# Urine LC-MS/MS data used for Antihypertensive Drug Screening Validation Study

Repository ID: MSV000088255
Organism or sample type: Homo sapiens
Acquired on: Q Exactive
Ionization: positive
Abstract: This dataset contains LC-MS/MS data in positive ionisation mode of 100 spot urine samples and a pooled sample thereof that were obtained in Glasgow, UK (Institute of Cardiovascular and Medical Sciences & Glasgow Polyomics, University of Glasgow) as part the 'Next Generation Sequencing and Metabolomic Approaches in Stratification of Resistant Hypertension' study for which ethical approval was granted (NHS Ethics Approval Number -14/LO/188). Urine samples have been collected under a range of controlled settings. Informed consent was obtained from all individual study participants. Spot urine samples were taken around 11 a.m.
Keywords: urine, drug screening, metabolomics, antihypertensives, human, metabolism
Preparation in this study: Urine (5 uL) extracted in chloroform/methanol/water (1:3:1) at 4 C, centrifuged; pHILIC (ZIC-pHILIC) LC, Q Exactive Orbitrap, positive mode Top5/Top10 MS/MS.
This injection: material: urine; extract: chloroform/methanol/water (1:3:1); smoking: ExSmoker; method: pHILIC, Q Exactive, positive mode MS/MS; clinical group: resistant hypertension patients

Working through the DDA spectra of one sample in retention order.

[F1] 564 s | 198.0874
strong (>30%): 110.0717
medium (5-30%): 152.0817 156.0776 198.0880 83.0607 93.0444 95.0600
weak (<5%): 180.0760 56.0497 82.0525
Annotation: Neutral formula C8H11N3O3 ([M+H]+); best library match N-Acetylhistidine, SMILES CC(=O)NC(Cc1cnc[nH]1)C(=O)O. Belongs to Organic acids and derivatives / Carboxylic acids and derivatives.

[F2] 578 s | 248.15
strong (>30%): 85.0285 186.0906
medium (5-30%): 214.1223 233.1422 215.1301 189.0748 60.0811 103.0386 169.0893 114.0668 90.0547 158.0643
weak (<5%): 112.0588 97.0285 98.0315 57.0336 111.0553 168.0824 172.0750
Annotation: acylcarnitine; CAR 4:0;O; C11H21NO5; [M+H]+. Only the carbons, unsaturation and extra oxygens of the chain are known.

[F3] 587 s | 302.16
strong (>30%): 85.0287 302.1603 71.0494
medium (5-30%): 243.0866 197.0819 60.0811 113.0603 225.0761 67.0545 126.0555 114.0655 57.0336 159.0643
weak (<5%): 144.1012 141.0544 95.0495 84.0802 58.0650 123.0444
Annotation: Level 3: CAR 7:2;O2 | C14H23NO6 | [M+H]+.

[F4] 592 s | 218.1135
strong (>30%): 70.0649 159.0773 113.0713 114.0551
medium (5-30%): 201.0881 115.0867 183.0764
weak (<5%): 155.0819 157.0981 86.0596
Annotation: Neutral formula C8H15N3O4 ([M+H]+); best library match Acetylcitrulline, SMILES CC(=O)NC(CCCNC(N)=O)C(=O)O. Compound class: Organic acids and derivatives / Carboxylic acids and derivatives.

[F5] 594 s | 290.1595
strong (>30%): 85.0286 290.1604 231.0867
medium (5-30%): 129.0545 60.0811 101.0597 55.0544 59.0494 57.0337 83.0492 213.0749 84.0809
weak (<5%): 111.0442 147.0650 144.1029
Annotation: C13H23NO6, seen as [M+H]+: CAR 6:1;O2. Only the carbons, unsaturation and extra oxygens of the chain are known. (acylcarnitine)

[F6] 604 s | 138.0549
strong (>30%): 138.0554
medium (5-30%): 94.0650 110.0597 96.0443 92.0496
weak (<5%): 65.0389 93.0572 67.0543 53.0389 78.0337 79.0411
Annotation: [M+H]+, C7H7NO2, C[n+]1cccc(C(=O)[O-])c1, Trigonelline [level 2]. Belongs to Pyridines and derivatives.

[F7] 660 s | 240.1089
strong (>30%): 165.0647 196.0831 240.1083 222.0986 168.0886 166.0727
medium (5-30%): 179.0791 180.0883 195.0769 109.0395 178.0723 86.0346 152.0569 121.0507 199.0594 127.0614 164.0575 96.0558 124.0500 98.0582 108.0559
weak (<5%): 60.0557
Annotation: Tentative: Dihydrobiopterin (C9H13N5O3, [M+H]+), CC(O)C(O)C1=Nc2c(O)nc(=N)[nH]c2NC1, or a close isomer. Class: Organoheterocyclic compounds > Pteridines and derivatives.

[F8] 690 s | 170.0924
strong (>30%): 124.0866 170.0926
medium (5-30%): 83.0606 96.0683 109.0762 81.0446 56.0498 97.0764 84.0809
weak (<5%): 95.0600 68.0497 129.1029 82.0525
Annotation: [M+H]+ of 3-methylhistidine (C7H11N3O2); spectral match. n1cc(CC(N)C(=O)O)n(C)c1 The isomer alpha-Methylhistidine (CC(N)(Cc1c[nH]cn1)C(=O)O) fits about as well. Class: Organic acids and derivatives > Carboxylic acids and derivatives.

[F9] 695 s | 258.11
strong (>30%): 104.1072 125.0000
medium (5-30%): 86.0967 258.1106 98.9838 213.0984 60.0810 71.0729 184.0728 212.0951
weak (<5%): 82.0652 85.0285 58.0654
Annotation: Putatively Glycero-3-phosphocholine (C8H20NO6P, [M+H]+): C[N+](C)(C)CCOP(=O)([O-])OCC(O)CO. Class: Lipids and lipid-like molecules > Glycerophospholipids.

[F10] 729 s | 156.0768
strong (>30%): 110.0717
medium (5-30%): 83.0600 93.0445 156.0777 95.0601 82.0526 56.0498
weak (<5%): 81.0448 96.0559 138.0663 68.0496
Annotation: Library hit: histidine; C6H9N3O2; [M+H]+; NC(Cc1cnc[nH]1)C(=O)O. Belongs to Organic acids and derivatives > Carboxylic acids and derivatives.

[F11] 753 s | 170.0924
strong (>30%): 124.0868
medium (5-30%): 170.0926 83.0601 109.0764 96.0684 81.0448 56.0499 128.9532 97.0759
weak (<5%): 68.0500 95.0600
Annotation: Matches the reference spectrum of 3-methylhistidine. Formula C7H11N3O2, ion [M+H]+, structure Cn1cncc1CC(N)C(=O)O. Could also be alpha-Methylhistidine (CC(N)(Cc1c[nH]cn1)C(=O)O). Belongs to Organic acids and derivatives / Carboxylic acids and derivatives.

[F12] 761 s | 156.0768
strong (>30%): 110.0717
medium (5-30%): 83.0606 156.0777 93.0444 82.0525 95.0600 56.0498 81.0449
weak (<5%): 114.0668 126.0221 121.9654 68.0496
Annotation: histidine, C6H9N3O2, [M+H]+, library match (level 2). SMILES NC(Cc1cnc[nH]1)C(=O)O. (Organic acids and derivatives / Carboxylic acids and derivatives)

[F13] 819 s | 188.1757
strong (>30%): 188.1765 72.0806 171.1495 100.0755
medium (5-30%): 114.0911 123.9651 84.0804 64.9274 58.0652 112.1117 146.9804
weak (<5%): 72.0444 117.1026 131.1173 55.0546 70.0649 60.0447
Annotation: N1-Acetylspermidine, C9H21N3O, [M+H]+, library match (level 2). SMILES CC(=O)NCCCNCCCCN Alternative with the same formula: N8-Acetylspermidine (CC(O)=NCCCCNCCCN). Compound class: Carboximidic acids and derivatives.

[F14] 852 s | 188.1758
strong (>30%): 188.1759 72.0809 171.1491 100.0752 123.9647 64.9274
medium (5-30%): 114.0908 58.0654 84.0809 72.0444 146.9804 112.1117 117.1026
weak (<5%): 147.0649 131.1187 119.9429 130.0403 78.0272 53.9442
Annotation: Level 3: C9H21N3O | [M+H]+ | N1-Acetylspermidine or isomer | CC(=O)NCCCNCCCCN. Belongs to Carboximidic acids and derivatives.

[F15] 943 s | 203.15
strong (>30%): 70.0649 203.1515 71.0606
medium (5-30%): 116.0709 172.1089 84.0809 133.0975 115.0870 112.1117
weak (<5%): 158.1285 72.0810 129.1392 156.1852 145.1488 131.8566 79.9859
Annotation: [M+H]+ of Symmetric dimethylarginine (C8H18N4O2); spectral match. CN=C(NC)NCCCC(N)C(=O)O. Class: Organic acids and derivatives > Carboxylic acids and derivatives.

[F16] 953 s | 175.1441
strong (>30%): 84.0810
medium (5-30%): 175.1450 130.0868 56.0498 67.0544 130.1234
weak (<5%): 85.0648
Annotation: [M+H]+ of N6,N6-Dimethyllysine (C8H18N2O2); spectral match. CN(C)CCCCC(N)C(=O)O. Class: Organic acids and derivatives > Carboxylic acids and derivatives.

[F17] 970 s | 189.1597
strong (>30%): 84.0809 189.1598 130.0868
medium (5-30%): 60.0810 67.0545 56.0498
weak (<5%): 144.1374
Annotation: Neutral formula C9H20N2O2 ([M+H]+); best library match Nepsilon,nepsilon,nepsilon-trimethyllysine, SMILES C[N+](C)(C)CCCCC(N)C(=O)[O-]. Compound class: Organic acids and derivatives > Carboxylic acids and derivatives.

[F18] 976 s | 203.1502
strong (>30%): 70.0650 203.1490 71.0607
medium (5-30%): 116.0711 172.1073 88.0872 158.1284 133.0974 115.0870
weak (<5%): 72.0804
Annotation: [M+H]+ of Symmetric dimethylarginine (C8H18N4O2); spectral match. CN=C(NC)NCCCC(N)C(=O)O. Compound class: Carboxylic acids and derivatives.

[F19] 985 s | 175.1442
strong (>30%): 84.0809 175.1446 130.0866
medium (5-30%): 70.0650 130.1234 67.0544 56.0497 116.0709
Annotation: N6,N6-Dimethyllysine, C8H18N2O2, [M+H]+, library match (level 2). SMILES CN(C)CCCCC(N)C(=O)O. Compound class: Carboxylic acids and derivatives.

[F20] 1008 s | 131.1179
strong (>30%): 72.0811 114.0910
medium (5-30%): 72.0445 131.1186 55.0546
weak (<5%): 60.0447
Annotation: Level 2: N-acetylputrescine | C6H14N2O | [M+H]+ | CC(=O)NCCCCN Stereochemistry is not determined. (Carboximidic acids and derivatives)

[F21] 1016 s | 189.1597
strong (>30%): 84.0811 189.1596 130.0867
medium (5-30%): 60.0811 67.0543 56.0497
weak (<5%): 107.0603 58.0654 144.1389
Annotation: [M+H]+, C9H20N2O2, C[N+](C)(C)CCCCC(N)C(=O)[O-], Nepsilon,nepsilon,nepsilon-trimethyllysine [level 2]. Compound class: Carboxylic acids and derivatives.

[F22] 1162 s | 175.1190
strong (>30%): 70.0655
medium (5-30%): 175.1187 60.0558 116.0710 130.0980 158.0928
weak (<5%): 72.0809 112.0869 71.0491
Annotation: [M+H]+ of Arginine (C6H14N4O2); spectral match. C(CCC(N)C(=O)O)NC(=N)N. Belongs to Organic acids and derivatives > Carboxylic acids and derivatives.

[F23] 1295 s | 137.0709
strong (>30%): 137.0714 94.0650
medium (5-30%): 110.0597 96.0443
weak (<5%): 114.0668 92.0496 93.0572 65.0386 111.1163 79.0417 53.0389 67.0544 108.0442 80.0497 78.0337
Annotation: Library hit: 1-Methylnicotinamide; C7H9N2O; [M]+; C[n+]1cccc(C(N)=O)c1. Compound class: Pyridines and derivatives.
